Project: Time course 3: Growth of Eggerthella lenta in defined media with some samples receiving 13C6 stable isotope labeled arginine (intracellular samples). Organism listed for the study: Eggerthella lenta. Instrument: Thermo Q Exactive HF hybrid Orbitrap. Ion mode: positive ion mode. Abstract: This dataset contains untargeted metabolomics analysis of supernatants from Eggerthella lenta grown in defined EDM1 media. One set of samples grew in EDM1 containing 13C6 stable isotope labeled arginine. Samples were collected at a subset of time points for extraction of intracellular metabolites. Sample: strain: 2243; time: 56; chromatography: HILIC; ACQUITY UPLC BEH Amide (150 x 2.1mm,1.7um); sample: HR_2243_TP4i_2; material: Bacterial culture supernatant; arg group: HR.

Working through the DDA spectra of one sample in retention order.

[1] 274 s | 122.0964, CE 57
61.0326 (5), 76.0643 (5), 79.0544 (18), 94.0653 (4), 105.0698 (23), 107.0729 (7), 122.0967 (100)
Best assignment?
Likely formula C8H11N ([M+H]+, ion C8H12N+). Class: Benzene and substituted derivatives. (p = 0.98).
Chance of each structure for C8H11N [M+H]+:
  Phenethylamine, NCCc1ccccc1: 0.47
  2,6-Xylidine, Cc1cccc(C)c1N: 0.07
  2,5-Xylidine, Cc1ccc(C)c(N)c1: 0.03
  not listed: 0.43
Assigned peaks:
  122.0967 = C8H12N+ precursor
  105.0698 = C8H9+
  94.0653 = C6H8N+
  79.0544 = C6H7+

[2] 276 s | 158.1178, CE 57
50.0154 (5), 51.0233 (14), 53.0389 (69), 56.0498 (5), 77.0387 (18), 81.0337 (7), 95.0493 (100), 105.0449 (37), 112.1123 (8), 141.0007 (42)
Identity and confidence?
Composition C8H16NO2+; not identified further. (p = 0.98).
Assigned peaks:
  112.1123 = C7H14N+
  95.0493 = C6H7O+
  81.0337 = C5H5O+
  77.0387 = C6H5+
  56.0498 = C3H6N+
  53.0389 = C4H5+
  51.0233 = C4H3+

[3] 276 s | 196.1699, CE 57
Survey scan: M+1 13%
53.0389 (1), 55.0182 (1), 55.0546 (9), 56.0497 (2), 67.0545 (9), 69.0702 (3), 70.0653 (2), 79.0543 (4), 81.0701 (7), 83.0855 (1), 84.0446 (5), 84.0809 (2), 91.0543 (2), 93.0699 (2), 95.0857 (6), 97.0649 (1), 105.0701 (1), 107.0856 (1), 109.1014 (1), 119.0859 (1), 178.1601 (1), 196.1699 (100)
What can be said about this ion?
Likely formula C12H21NO ([M+H]+, ion C12H22NO+). (p = 0.74).
Chance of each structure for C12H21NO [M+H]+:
  5-[(E)-oct-1-enyl]pyrrolidin-2-one, CCCCCCC=CC1CCC(=O)N1: 0.16
  not listed: 0.84
Assigned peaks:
  196.1699 = C12H22NO+ precursor
  178.1601 = C12H20N+
  119.0859 = C9H11+
  109.1014 = C8H13+
  107.0856 = C8H11+
  105.0701 = C8H9+
  97.0649 = C6H9O+
  95.0857 = C7H11+
  93.0699 = C7H9+
  91.0543 = C7H7+
  84.0809 = C5H10N+
  84.0446 = C4H6NO+
  83.0855 = C6H11+
  81.0701 = C6H9+
  79.0543 = C6H7+
  70.0653 = C4H8N+
  69.0702 = C5H9+
  67.0545 = C5H7+
  56.0497 = C3H6N+
  55.0546 = C4H7+
  55.0182 = C3H3O+
  53.0389 = C4H5+

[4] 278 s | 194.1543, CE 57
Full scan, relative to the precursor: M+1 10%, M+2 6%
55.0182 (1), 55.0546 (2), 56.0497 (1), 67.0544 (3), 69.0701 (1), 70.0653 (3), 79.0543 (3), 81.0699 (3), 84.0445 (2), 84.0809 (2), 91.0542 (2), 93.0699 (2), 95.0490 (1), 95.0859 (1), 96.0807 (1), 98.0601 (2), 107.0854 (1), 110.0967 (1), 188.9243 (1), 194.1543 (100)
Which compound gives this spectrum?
Likely formula C12H19NO ([M+H]+, ion C12H20NO+). (p = 0.86).
Chance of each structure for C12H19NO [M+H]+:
  1-azatricyclo[7.3.1.05,13]tridecan-2-one, O=C1CCC2CCCC3CCCN1C32: 0.15
  4-methyl-9-azatricyclo[7.3.0.03,5]dodecan-8-one, CC1C2CCC(=O)N3CCCC3CC12: 0.06
  C=CCC1CCCC(=O)N2CCCC12: 0.05
  not listed: 0.74
Assigned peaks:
  194.1543 = C12H20NO+ precursor
  110.0967 = C7H12N+
  107.0854 = C8H11+
  98.0601 = C5H8NO+
  96.0807 = C6H10N+
  95.0859 = C7H11+
  95.0490 = C6H7O+
  93.0699 = C7H9+
  91.0542 = C7H7+
  84.0809 = C5H10N+
  84.0445 = C4H6NO+
  81.0699 = C6H9+
  79.0543 = C6H7+
  70.0653 = C4H8N+
  69.0701 = C5H9+
  67.0544 = C5H7+
  56.0497 = C3H6N+
  55.0546 = C4H7+
  55.0182 = C3H3O+

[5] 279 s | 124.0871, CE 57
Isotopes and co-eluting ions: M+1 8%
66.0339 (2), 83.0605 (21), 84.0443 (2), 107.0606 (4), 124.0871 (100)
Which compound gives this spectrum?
Composition C6H10N3+; not identified further. (p = 1.00).
Assigned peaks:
  124.0871 = C6H10N3+ precursor
  107.0606 = C6H7N2+
  83.0605 = C4H7N2+
  66.0339 = C4H4N+
